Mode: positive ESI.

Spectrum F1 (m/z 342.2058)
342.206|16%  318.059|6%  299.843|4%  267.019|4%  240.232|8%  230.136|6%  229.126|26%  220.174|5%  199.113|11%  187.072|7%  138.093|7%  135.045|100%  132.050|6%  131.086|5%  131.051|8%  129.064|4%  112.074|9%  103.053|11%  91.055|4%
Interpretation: Ion formula C21H28NO3+; adduct and structure open. Estimated probability 0.99. Retention 8.2 min.
Peak formulas, by exact mass: 131.086 C10H11+ | 135.045 C8H7O2+ | 199.113 C14H15O+ loss of C7H13NO2 | 342.206 C21H28NO3+ precursor

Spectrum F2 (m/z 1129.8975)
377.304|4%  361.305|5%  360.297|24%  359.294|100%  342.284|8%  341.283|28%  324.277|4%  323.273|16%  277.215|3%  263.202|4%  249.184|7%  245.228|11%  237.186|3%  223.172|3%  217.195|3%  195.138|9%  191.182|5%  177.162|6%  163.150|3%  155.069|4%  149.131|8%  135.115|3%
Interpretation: Not annotated. Retention 8.4 min.

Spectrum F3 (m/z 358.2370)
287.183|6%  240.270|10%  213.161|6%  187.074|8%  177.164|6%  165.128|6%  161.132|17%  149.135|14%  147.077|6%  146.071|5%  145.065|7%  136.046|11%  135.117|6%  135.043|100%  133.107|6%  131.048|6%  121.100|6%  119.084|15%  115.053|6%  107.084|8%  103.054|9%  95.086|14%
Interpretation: Ion formula C22H32NO3+; adduct and structure open. Estimated probability 0.97. Retention 9.1 min.
Peak formulas, by exact mass: 95.086 C7H11+ | 103.054 C8H7+ | 131.048 C9H7O+ | 135.043 C8H7O2+ | 135.117 C10H15+ | 145.065 C10H9O+ | 161.132 C12H17+ loss of C10H15NO3 | 165.128 C11H17O+ loss of C11H15NO2 | 177.164 C13H21+ loss of C9H11NO3 | 187.074 C12H11O2+ loss of C10H21NO

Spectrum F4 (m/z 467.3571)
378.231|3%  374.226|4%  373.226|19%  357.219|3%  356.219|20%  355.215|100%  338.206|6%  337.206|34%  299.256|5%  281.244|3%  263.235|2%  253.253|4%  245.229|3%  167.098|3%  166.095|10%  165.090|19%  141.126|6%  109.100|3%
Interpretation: Unknown. Retention 9.4 min.

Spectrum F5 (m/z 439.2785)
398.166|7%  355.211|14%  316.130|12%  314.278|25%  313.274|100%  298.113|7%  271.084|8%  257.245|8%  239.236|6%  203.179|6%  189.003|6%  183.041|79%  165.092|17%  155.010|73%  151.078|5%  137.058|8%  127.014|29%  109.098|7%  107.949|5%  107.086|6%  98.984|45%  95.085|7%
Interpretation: C21H44O7P+; most likely C21H43O7P as [M+H]+. No structure assigned. Estimated probability 0.95. Retention 9.5 min.
Peak formulas, by exact mass: 95.085 C7H11+ | 98.984 H4O4P+ | 107.086 C8H11+ | 127.014 C2H8O4P+ | 155.010 C3H8O5P+ | 183.041 C5H12O5P+ | 203.179 C15H23+ | 239.236 C16H31O+ | 313.274 C19H37O3+ loss of C2H7O4P
Candidates for C21H43O7P [M+H]+, with the chance of each: CCCCCCCCCCCCCCCC(=O)OCC(O)COP(=O)(O)OCC (0.57) | CCCCCCCCCCCCCCCC(=O)OCC(O)COP(=O)(OC)OC (0.07) | not listed (0.36)

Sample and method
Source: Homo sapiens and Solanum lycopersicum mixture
Acquired on: maXis
Study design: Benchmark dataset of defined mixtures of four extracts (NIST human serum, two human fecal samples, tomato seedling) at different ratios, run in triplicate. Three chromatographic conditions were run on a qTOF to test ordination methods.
Serum percent: 0
Extract: 70/30 methanol/water, SPE Oasis HLB
Material: mixture of human serum (NIST SRM 1950), human fecal extracts and tomato seedling extract
Data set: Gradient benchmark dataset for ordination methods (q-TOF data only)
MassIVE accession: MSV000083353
